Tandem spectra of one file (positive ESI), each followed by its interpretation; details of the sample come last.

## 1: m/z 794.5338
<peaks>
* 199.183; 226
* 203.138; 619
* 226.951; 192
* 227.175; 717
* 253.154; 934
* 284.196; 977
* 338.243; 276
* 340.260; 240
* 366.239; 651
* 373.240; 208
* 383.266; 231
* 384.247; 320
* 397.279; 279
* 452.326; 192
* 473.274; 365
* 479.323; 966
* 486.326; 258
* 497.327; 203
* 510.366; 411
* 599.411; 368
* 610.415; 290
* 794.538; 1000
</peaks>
Likely formula C40H71N7O9 ([M+H]+, ion C40H72N7O9+). Observed at 10.7 min.
Peaks:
  m/z 203.138 C9H19N2O3+
  m/z 610.415 C31H56N5O7+
  m/z 794.538 precursor
Ranked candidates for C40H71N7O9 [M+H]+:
  Taxlllaid C, CC(C)CCC(=O)NC1C(=O)NC(C)C(=O)NC(CC(C)C)C(=O)NC(CC(C)C)C(=O)NC(CC(C)C)C(=O)NC(CC(C)C)C(=O)NC(C)C(=O)OC1C 30%
  CC(C)CCCC(=O)NC1C(=O)NCC(=O)NC(CC(C)C)C(=O)NC(CC(C)C)C(=O)NC(CC(C)C)C(=O)NC(CC(C)C)C(=O)NC(C)C(=O)OC1C (in silico) 5%
  not listed 65%

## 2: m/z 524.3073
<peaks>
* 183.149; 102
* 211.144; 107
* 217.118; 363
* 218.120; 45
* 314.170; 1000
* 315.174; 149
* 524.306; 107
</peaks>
Likely formula C25H41N5O7 ([M+H]+, ion C25H42N5O7+). Observed at 3.5 min.
Peaks:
  m/z 183.149 C10H19N2O+
  m/z 524.306 precursor
Ranked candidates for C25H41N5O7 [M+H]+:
  CCC(C)C(NC(=O)C1CCCN1)C(=O)N1CCCC1C(=O)N1CCCC1C(=O)NC(C(=O)O)C(C)O (in silico) 16%
  CC(C)CC(NC(=O)C1CCCN1)C(=O)N1CCCC1C(=O)N1CCCC1C(=O)NC(C(=O)O)C(C)O (in silico) 8%
  not listed 76%

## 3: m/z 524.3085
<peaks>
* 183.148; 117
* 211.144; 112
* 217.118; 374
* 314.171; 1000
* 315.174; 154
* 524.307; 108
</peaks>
Likely formula C25H41N5O7 ([M+H]+, ion C25H42N5O7+). Observed at 3.5 min.
Peaks:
  m/z 183.148 C10H19N2O+
  m/z 524.307 precursor
Ranked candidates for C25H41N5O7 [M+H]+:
  CCC(C)C(NC(=O)C1CCCN1)C(=O)N1CCCC1C(=O)N1CCCC1C(=O)NC(C(=O)O)C(C)O (in silico) 16%
  CC(C)CC(NC(=O)C1CCCN1)C(=O)N1CCCC1C(=O)N1CCCC1C(=O)NC(C(=O)O)C(C)O (in silico) 8%
  not listed 76%

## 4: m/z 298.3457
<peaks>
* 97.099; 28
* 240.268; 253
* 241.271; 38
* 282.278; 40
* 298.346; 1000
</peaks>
Ion formula C20H44N+; adduct and structure open. Likely class: Organonitrogen compounds. Observed at 11.6 min.
Peaks:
  m/z 97.099 C7H13+
  m/z 240.268 C16H34N+
  m/z 298.346 precursor
Ranked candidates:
  Dymanthine, CCCCCCCCCCCCCCCCCCN(C)C as [M+H]+ 14%
  tributyl(octyl)azanium, CCCCCCCC[N+](CCCC)(CCCC)CCCC as [M]+ 3%
  not listed 83%

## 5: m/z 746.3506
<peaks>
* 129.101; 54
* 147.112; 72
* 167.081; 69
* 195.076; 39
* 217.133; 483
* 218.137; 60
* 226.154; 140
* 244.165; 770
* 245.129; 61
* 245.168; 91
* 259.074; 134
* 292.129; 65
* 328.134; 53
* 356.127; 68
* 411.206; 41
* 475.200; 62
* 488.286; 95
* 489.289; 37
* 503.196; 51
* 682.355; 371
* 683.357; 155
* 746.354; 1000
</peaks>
Likely formula C35H51N7O9S ([M+H]+, ion C35H52N7O9S+). Observed at 4.0 min.
Peaks:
  m/z 129.101 C6H13N2O+
  m/z 147.112 C6H15N2O2+
  m/z 746.354 precursor
Ranked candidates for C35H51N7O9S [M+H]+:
  CS(=O)CCC(NC(=O)C1CCC(=O)N1)C(=O)N1CCCC1C(=O)NC(Cc1ccccc1)C(=O)N1CCCC1C(=O)NC(CCCCN)C(=O)O (in silico) 20%
  not listed 80%

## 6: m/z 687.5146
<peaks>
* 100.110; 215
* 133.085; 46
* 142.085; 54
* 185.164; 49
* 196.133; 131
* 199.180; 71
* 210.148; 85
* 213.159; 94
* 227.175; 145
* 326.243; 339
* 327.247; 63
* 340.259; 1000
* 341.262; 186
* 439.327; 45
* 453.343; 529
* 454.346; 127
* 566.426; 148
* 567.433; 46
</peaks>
Likely formula C38H66N6O5 ([M+H]+, ion C38H67N6O5+). Observed at 8.3 min.
Peaks:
  m/z 100.110 C6H14N+
  m/z 142.085 C7H12NO2+
  m/z 185.164 C10H21N2O+
  m/z 196.133 C11H18NO2+
  m/z 199.180 C11H23N2O+
  m/z 210.148 C12H20NO2+
Ranked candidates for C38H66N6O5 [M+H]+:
  CC(C)C(NC(=O)C(C(C)C)N(C)C)C(=O)N(C)C(C(=O)N(C)C(C(=O)N(C)C(C(=O)NCCc1ccccc1)C(C)C)C(C)C)C(C)C (in silico) 12%
  CNC(CC(C)C)C(=O)NC(C(=O)N(C)C(C(=O)N(C)C(C(=O)N(C)C(C(=O)NCCc1ccccc1)C(C)C)C(C)C)C(C)C)C(C)C 10%
  not listed 78%

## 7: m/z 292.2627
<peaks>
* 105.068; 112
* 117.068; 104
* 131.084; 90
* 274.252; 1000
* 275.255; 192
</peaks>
Likely formula C19H33NO ([M+H]+, ion C19H34NO+). Observed at 9.3 min.
Peaks:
  m/z 105.068 C8H9+
  m/z 117.068 C9H9+
  m/z 131.084 C10H11+
  m/z 274.252 C19H32N+

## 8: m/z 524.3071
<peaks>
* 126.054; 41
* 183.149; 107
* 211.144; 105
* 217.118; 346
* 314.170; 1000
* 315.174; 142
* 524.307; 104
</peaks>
Likely formula C25H41N5O7 ([M+H]+, ion C25H42N5O7+). Observed at 3.5 min.
Peaks:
  m/z 126.054 C6H8NO2+
  m/z 183.149 C10H19N2O+
  m/z 524.307 precursor
Ranked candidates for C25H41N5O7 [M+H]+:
  CCC(C)C(NC(=O)C1CCCN1)C(=O)N1CCCC1C(=O)N1CCCC1C(=O)NC(C(=O)O)C(C)O (in silico) 16%
  CC(C)CC(NC(=O)C1CCCN1)C(=O)N1CCCC1C(=O)N1CCCC1C(=O)NC(C(=O)O)C(C)O (in silico) 8%
  not listed 76%

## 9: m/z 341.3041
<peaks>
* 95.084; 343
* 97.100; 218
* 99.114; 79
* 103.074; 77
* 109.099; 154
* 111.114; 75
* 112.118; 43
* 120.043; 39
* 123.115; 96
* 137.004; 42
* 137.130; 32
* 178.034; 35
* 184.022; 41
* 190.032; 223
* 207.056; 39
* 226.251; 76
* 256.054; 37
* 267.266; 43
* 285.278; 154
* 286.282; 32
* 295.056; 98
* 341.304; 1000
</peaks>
Ion formula C21H41O3+; adduct and structure open. Observed at 13.5 min.
Peaks:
  m/z 95.084 C7H11+
  m/z 97.100 C7H13+
  m/z 99.114 C7H15+
  m/z 103.074 C5H11O2+
  m/z 109.099 C8H13+
  m/z 111.114 C8H15+
  m/z 123.115 C9H15+
  m/z 137.130 C10H17+
  m/z 267.266 C18H35O+
  m/z 285.278 C18H37O2+
  m/z 341.304 precursor
Ranked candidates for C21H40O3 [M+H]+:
  Glycidyl stearate, CCCCCCCCCCCCCCCCCC(=O)OCC1CO1 10%
  not listed 90%

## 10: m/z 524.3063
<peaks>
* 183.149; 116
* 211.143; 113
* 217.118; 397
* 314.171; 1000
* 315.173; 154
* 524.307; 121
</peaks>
Likely formula C25H41N5O7 ([M+H]+, ion C25H42N5O7+). Observed at 3.6 min.
Peaks:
  m/z 183.149 C10H19N2O+
  m/z 524.307 precursor
Ranked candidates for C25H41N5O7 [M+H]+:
  CCC(C)C(NC(=O)C1CCCN1)C(=O)N1CCCC1C(=O)N1CCCC1C(=O)NC(C(=O)O)C(C)O (in silico) 16%
  CC(C)CC(NC(=O)C1CCCN1)C(=O)N1CCCC1C(=O)N1CCCC1C(=O)NC(C(=O)O)C(C)O (in silico) 8%
  not listed 76%

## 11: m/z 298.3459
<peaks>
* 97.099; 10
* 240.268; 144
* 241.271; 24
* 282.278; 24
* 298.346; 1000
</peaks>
Ion formula C20H44N+; adduct and structure open. Observed at 11.6 min.
Peaks:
  m/z 97.099 C7H13+
  m/z 240.268 C16H34N+
  m/z 298.346 precursor
Ranked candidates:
  Dymanthine, CCCCCCCCCCCCCCCCCCN(C)C as [M+H]+ 14%
  tributyl(octyl)azanium, CCCCCCCC[N+](CCCC)(CCCC)CCCC as [M]+ 3%
  not listed 83%

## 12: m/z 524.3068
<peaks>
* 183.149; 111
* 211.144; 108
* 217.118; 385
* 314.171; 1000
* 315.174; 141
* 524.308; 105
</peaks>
Likely formula C25H41N5O7 ([M+H]+, ion C25H42N5O7+). Observed at 3.7 min.
Peaks:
  m/z 183.149 C10H19N2O+
  m/z 524.308 precursor
Ranked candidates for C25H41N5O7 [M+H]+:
  CCC(C)C(NC(=O)C1CCCN1)C(=O)N1CCCC1C(=O)N1CCCC1C(=O)NC(C(=O)O)C(C)O (in silico) 16%
  CC(C)CC(NC(=O)C1CCCN1)C(=O)N1CCCC1C(=O)N1CCCC1C(=O)NC(C(=O)O)C(C)O (in silico) 8%
  not listed 76%

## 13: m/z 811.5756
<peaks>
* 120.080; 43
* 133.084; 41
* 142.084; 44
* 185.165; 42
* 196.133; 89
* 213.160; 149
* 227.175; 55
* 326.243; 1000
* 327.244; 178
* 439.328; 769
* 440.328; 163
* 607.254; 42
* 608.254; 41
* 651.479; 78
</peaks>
Likely formula C44H74N8O6 ([M+H]+, ion C44H75N8O6+). Likely class: Carboxylic acids and derivatives. Observed at 8.0 min.
Peaks:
  m/z 120.080 C8H10N+
  m/z 142.084 C7H12NO2+
  m/z 196.133 C11H18NO2+
Ranked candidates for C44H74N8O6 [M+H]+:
  CNC(C(=O)NC(C(=O)N(C)C(C(=O)N(C)C(C(=O)N(C)C(C(=O)NC(C(=O)NCCc1c[nH]c2ccccc12)C(C)C)C(C)C)C(C)C)C(C)C)C(C)C)C(C)C 35%
  not listed 65%

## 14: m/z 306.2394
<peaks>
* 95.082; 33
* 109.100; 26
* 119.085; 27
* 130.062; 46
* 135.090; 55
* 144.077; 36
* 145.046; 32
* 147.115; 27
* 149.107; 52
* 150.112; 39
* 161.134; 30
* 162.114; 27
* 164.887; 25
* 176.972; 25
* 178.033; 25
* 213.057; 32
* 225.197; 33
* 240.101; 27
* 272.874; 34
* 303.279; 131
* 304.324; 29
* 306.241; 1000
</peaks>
No confident match or formula. Observed at 10.1 min.

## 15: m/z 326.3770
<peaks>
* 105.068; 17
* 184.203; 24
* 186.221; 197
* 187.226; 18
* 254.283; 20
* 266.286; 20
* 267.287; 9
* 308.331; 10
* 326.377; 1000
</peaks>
Didecyl-dimethylammonium, CCCCCCCCCC[N+](C)(C)CCCCCCCCCC or a close isomer (C22H48N, [M]+). Observed at 11.8 min.
Peaks:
  m/z 184.203 C12H26N+
  m/z 186.221 C12H28N+
  m/z 254.283 C17H36N+
  m/z 326.377 precursor
Ranked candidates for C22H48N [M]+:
  Didecyl-dimethylammonium, CCCCCCCCCC[N+](C)(C)CCCCCCCCCC 39%
  not listed 61%

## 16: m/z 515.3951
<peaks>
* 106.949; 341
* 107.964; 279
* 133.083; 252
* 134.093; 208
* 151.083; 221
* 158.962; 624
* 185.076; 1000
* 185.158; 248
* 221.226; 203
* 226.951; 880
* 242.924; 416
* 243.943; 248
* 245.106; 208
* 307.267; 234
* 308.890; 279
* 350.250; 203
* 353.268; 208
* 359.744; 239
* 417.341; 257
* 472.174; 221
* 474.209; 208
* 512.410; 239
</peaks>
Not annotated. Observed at 12.7 min.

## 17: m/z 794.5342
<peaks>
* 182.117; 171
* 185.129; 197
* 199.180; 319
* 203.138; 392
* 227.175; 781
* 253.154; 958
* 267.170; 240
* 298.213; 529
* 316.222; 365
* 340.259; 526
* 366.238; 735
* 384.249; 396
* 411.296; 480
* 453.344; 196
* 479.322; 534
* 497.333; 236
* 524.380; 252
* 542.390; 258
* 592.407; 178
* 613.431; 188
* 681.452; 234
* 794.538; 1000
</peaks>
Ion formula C40H72N7O9+; adduct and structure open. Observed at 10.2 min.
Peaks:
  m/z 182.117 C10H16NO2+
  m/z 185.129 C14H17+
  m/z 199.180 C11H23N2O+
  m/z 203.138 C9H19N2O3+
  m/z 794.538 precursor

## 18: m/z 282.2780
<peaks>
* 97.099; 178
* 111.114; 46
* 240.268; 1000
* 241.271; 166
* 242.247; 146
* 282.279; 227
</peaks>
Ion formula C18H36NO+; adduct and structure open. Observed at 11.4 min.
Peaks:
  m/z 97.099 C7H13+
  m/z 111.114 C8H15+
  m/z 240.268 C16H34N+
  m/z 242.247 C15H32NO+
  m/z 282.279 precursor
Ranked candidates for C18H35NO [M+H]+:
  CCCCCCC=CCCCCCCCCNC(C)=O (in silico) 16%
  not listed 84%

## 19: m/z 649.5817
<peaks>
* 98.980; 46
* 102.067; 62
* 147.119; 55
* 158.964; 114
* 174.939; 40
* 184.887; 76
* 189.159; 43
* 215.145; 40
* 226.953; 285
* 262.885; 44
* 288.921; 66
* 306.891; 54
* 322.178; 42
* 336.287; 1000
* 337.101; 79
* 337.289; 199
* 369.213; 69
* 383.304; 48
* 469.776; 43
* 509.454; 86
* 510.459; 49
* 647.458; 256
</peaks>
Unknown. Observed at 12.2 min.

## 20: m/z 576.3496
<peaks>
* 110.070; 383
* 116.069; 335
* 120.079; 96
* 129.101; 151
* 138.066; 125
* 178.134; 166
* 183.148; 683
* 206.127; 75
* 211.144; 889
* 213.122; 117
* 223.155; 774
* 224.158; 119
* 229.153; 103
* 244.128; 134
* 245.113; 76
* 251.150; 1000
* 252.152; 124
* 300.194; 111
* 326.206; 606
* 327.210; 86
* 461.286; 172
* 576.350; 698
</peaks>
Likely formula C28H45N7O6 ([M+H]+, ion C28H46N7O6+). Observed at 4.8 min.
Peaks:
  m/z 110.070 C5H8N3+
  m/z 116.069 C5H10NO2+
  m/z 120.079 C8H10N+
  m/z 129.101 C6H13N2O+
  m/z 183.148 C10H19N2O+
  m/z 206.127 C11H16N3O+
  m/z 213.122 C10H17N2O3+
  m/z 229.153 C11H21N2O3+
  m/z 576.350 precursor
Ranked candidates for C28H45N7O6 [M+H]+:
  CC(C)CC(NC(=O)C1CCCN1C(=O)C(CC(C)C)NC(=O)C(N)Cc1cnc[nH]1)C(=O)N1CCCC1C(=O)O 13%
  CCC(C)C(NC(=O)C1CCCN1C(=O)C(NC(=O)C(N)Cc1cnc[nH]1)C(C)CC)C(=O)N1CCCC1C(=O)O (in silico) 4%
  CCC(C)C(NC(=O)C(N)Cc1cnc[nH]1)C(=O)N1CCCC1C(=O)NC(CC(C)C)C(=O)N1CCCC1C(=O)O (in silico) 3%
  not listed 80%

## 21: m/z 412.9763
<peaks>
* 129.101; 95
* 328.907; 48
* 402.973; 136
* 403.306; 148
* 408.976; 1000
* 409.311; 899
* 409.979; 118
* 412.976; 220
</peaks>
No annotation. Observed at 5.3 min.

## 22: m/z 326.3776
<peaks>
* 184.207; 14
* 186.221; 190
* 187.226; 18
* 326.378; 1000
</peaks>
Didecyl-dimethylammonium, CCCCCCCCCC[N+](C)(C)CCCCCCCCCC or a close isomer (C22H48N, [M]+). Likely class: Organonitrogen compounds. Observed at 11.8 min.
Peaks:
  m/z 186.221 C12H28N+
  m/z 326.378 precursor
Ranked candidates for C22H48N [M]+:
  Didecyl-dimethylammonium, CCCCCCCCCC[N+](C)(C)CCCCCCCCCC 96%
  not listed 4%

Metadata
Species: Xenorhabdus
Mass spectrometer: impact
Preparation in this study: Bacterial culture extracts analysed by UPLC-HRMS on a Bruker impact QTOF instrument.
Study: Xenorhabdus Photorhabdus GoetheUni
Tags: Xenorhabdus, Photorhabus
